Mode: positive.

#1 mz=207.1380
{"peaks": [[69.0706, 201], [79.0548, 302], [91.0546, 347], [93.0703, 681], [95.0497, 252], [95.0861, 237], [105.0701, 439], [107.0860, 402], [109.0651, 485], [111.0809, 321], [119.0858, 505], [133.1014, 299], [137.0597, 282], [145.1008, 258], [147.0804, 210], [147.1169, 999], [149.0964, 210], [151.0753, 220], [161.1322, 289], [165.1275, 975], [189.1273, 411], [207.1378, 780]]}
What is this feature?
Composition C13H19O2+; not identified further. Confidence 1.00. RT = 526 s.
Chance of each structure for C13H18O2 [M+H]+: 4-Oxo-b-ionone, CC(=O)C=CC1=C(C)C(=O)CCC1(C)C (0.11); 3,5,5-trimethyl-4-[(E)-3-oxobut-1-enyl]cyclohex-2-en-1-one, CC(=O)C=CC1C(C)=CC(=O)CC1(C)C (0.06); none of these (0.83)
Peaks: 207.1378 = precursor; 189.1273 = C13H17O+ (loss of H2O); 165.1275 = C11H17O+ (loss of C2H2O); 161.1322 = C12H17+ (loss of CH2O2); 151.0753 = C9H11O2+ (loss of C4H8); 149.0964 = C10H13O+ (loss of C3H6O); 147.1169 = C11H15+ (loss of C2H4O2); 147.0804 = C10H11O+ (loss of C3H8O); 145.1008 = C11H13+ (loss of C2H6O2); 137.0597 = C8H9O2+ (loss of C5H10); 133.1014 = C10H13+ (loss of C3H6O2); 119.0858 = C9H11+ (loss of C4H8O2); 111.0809 = C7H11O+ (loss of C6H8O); 109.0651 = C7H9O+ (loss of C6H10O); 107.0860 = C8H11+; 105.0701 = C8H9+; 95.0861 = C7H11+; 95.0497 = C6H7O+; 93.0703 = C7H9+; 91.0546 = C7H7+; 79.0548 = C6H7+; 69.0706 = C5H9+

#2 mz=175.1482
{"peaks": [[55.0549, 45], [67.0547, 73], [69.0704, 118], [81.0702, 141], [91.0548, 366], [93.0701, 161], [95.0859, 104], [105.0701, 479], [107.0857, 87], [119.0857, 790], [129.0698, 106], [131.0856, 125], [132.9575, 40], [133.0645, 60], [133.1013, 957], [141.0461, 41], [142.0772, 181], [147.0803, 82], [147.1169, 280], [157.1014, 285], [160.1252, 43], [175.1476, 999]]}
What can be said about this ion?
Composition C13H19+; not identified further. Confidence 0.99. RT = 526 s.
Peaks: 175.1476 = precursor; 147.1169 = C11H15+ (loss of C2H4); 133.1013 = C10H13+ (loss of C3H6); 131.0856 = C10H11+ (loss of C3H8); 119.0857 = C9H11+ (loss of C4H8); 107.0857 = C8H11+ (loss of C5H8); 105.0701 = C8H9+ (loss of C5H10); 95.0859 = C7H11+ (loss of C6H8); 93.0701 = C7H9+ (loss of C6H10); 91.0548 = C7H7+ (loss of C6H12); 81.0702 = C6H9+ (loss of C7H10); 69.0704 = C5H9+; 67.0547 = C5H7+; 55.0549 = C4H7+

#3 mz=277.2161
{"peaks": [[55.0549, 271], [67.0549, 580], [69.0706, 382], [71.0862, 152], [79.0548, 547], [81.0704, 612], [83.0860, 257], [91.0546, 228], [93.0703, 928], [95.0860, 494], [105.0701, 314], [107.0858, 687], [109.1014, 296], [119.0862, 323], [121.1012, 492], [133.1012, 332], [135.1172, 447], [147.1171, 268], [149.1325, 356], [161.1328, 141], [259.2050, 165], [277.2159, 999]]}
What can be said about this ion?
Composition C18H29O2+; not identified further. Confidence 1.00. RT = 521 s.
Peaks: 277.2159 = precursor; 161.1328 = C12H17+; 149.1325 = C11H17+; 147.1171 = C11H15+; 135.1172 = C10H15+; 133.1012 = C10H13+; 121.1012 = C9H13+; 119.0862 = C9H11+; 109.1014 = C8H13+; 107.0858 = C8H11+; 105.0701 = C8H9+; 95.0860 = C7H11+; 93.0703 = C7H9+; 91.0546 = C7H7+; 83.0860 = C6H11+; 81.0704 = C6H9+; 79.0548 = C6H7+; 71.0862 = C5H11+; 69.0706 = C5H9+; 67.0549 = C5H7+; 55.0549 = C4H7+

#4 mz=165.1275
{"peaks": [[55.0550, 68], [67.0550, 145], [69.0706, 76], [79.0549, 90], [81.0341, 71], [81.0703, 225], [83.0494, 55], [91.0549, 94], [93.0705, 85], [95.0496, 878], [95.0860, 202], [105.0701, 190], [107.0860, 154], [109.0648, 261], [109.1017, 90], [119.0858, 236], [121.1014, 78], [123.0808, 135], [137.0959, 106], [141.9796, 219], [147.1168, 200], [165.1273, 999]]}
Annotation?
Composition C11H17O+; not identified further. Confidence 1.00. RT = 522 s.
Peaks: 165.1273 = precursor; 147.1168 = C11H15+ (loss of H2O); 137.0959 = C9H13O+ (loss of C2H4); 123.0808 = C8H11O+ (loss of C3H6); 121.1014 = C9H13+ (loss of C2H4O); 119.0858 = C9H11+ (loss of C2H6O); 109.1017 = C8H13+ (loss of C3H4O); 109.0648 = C7H9O+ (loss of C4H8); 107.0860 = C8H11+ (loss of C3H6O); 105.0701 = C8H9+ (loss of C3H8O); 95.0860 = C7H11+ (loss of C4H6O); 95.0496 = C6H7O+ (loss of C5H10); 93.0705 = C7H9+ (loss of C4H8O); 91.0549 = C7H7+ (loss of C4H10O); 83.0494 = C5H7O+ (loss of C6H10); 81.0703 = C6H9+ (loss of C5H8O); 81.0341 = C5H5O+ (loss of C6H12); 79.0549 = C6H7+ (loss of C5H10O); 69.0706 = C5H9+ (loss of C6H8O); 67.0550 = C5H7+ (loss of C6H10O); 55.0550 = C4H7+

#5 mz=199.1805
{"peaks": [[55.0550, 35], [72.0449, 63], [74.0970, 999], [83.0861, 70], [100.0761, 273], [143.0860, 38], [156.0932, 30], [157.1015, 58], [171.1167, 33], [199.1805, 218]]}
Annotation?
C11H23N2O+; most likely C11H22N2O as [M+H]+. No structure assigned. Likely class: Organic carbonic acids and derivatives. Confidence 0.95. RT = 523 s.
Chance of each structure for C11H22N2O [M+H]+: 3-cyclohexyl-1,1-diethylurea, CCN(CC)C(=O)NC1CCCCC1 (0.20); none of these (0.80)
Peaks: 199.1805 = precursor; 100.0761 = C5H10NO+ (loss of C6H13N); 83.0861 = C6H11+; 74.0970 = C4H12N+; 72.0449 = C3H6NO+

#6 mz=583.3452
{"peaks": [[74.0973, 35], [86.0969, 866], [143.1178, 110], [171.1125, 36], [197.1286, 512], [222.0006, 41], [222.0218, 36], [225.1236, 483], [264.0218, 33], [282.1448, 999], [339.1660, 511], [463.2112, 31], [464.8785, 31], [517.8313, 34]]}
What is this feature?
Not annotated. RT = 527 s

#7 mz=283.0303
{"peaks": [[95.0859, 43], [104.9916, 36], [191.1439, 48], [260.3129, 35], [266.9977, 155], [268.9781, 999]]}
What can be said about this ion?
No annotation. RT = 524 s

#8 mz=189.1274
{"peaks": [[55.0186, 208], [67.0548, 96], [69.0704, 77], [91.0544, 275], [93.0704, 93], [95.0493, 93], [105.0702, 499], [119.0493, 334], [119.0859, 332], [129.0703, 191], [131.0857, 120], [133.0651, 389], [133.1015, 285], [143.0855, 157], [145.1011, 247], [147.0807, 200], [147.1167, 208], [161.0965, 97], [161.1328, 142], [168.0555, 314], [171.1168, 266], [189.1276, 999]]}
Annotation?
Composition C13H17O+; not identified further. Confidence 1.00. RT = 526 s.
Peaks: 189.1276 = precursor; 171.1168 = C13H15+ (loss of H2O); 161.1328 = C12H17+ (loss of CO); 161.0965 = C11H13O+ (loss of C2H4); 147.1167 = C11H15+ (loss of C2H2O); 147.0807 = C10H11O+ (loss of C3H6); 145.1011 = C11H13+ (loss of C2H4O); 143.0855 = C11H11+ (loss of C2H6O); 133.1015 = C10H13+ (loss of C3H4O); 133.0651 = C9H9O+ (loss of C4H8); 131.0857 = C10H11+ (loss of C3H6O); 129.0703 = C10H9+ (loss of C3H8O); 119.0859 = C9H11+ (loss of C4H6O); 119.0493 = C8H7O+ (loss of C5H10); 105.0702 = C8H9+ (loss of C5H8O); 95.0493 = C6H7O+ (loss of C7H10); 93.0704 = C7H9+ (loss of C6H8O); 91.0544 = C7H7+ (loss of C6H10O); 69.0704 = C5H9+; 67.0548 = C5H7+; 55.0186 = C3H3O+

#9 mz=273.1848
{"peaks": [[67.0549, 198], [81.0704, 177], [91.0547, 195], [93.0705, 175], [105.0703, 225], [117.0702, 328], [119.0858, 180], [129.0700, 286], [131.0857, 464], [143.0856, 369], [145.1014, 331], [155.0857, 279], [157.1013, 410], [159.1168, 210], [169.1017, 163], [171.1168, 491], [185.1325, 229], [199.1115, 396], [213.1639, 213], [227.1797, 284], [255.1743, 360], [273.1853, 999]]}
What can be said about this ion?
Composition C18H25O2+; not identified further. Confidence 1.00. RT = 521 s.
Peaks: 273.1853 = precursor; 255.1743 = C18H23O+ (loss of H2O); 227.1797 = C17H23+ (loss of CH2O2); 213.1639 = C16H21+ (loss of C2H4O2); 199.1115 = C14H15O+ (loss of C4H10O); 185.1325 = C14H17+ (loss of C4H8O2); 171.1168 = C13H15+; 169.1017 = C13H13+; 159.1168 = C12H15+; 157.1013 = C12H13+; 155.0857 = C12H11+; 145.1014 = C11H13+; 143.0856 = C11H11+; 131.0857 = C10H11+; 129.0700 = C10H9+; 119.0858 = C9H11+; 117.0702 = C9H9+; 105.0703 = C8H9+; 93.0705 = C7H9+; 91.0547 = C7H7+; 81.0704 = C6H9+; 67.0549 = C5H7+

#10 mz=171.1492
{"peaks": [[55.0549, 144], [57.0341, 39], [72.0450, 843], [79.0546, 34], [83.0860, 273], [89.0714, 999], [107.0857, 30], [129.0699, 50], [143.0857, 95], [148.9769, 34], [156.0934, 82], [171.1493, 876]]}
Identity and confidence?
C9H19N2O+; most likely C9H18N2O as [M+H]+. No structure assigned. Confidence 0.90. RT = 523 s.
Chance of each structure for C9H18N2O [M+H]+: 3-Cyclohexyl-1,1-dimethylurea, CN(C)C(=O)NC1CCCCC1 (0.49); none of these (0.51)
Peaks: 171.1493 = precursor; 89.0714 = C3H9N2O+ (loss of C6H10); 83.0860 = C6H11+ (loss of C3H8N2O); 72.0450 = C3H6NO+ (loss of C6H13N); 55.0549 = C4H7+

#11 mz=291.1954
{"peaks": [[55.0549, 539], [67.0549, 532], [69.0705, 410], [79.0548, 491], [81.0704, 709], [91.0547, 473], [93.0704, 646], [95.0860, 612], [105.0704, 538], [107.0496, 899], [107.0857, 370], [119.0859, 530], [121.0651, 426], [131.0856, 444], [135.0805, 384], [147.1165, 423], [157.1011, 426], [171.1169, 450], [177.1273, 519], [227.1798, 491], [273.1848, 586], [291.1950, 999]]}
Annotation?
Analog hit: Prostaglandin A1 | CCCCCC(O)C=CC1C=CC(=O)C1CCCCCCC(=O)O | [M+H-H2O]+ | delta -28.0313 | -C2H4. 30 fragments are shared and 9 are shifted. That gives C18H27O3+. The link is tentative. RT = 522 s.
Peaks: 291.1950 = precursor; 273.1848 = C18H25O2+ (loss of H2O); 227.1798 = C17H23+ (loss of CH2O2 + H2O); 171.1169 = C13H15+; 157.1011 = C12H13+; 147.1165 = C11H15+; 135.0805 = C9H11O+; 131.0856 = C10H11+; 121.0651 = C8H9O+; 119.0859 = C9H11+; 107.0857 = C8H11+; 107.0496 = C7H7O+; 105.0704 = C8H9+; 95.0860 = C7H11+; 93.0704 = C7H9+; 91.0547 = C7H7+; 81.0704 = C6H9+; 79.0548 = C6H7+; 69.0705 = C5H9+; 67.0549 = C5H7+; 55.0549 = C4H7+

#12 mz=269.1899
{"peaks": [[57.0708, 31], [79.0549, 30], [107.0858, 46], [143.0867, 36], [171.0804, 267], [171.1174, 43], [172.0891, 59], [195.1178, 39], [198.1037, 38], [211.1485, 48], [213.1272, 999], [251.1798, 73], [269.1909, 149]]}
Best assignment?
Composition C19H25O+; not identified further. Confidence 0.97. RT = 521 s.
Chance of each structure for C19H24O [M+H]+: CC=Cc1cc2c(c(CC=C(C)C)c1)OC(C)(C)C=C2 (0.09); CC(C)=CCc1c(C)ccc2cc(C(C)C)c(O)cc12 (0.05); none of these (0.86)
Peaks: 269.1909 = precursor; 251.1798 = C19H23+ (loss of H2O); 213.1272 = C15H17O+ (loss of C4H8); 211.1485 = C16H19+ (loss of C3H6O); 171.1174 = C13H15+ (loss of C6H10O); 171.0804 = C12H11O+ (loss of C7H14); 107.0858 = C8H11+

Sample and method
Species: Synechococcus sp. PCC 7502
Mass spectrometer: Q Exactive HF
Sample: material: culture supernatant; extract: solid phase extraction; setting: shaking flask culture
Project: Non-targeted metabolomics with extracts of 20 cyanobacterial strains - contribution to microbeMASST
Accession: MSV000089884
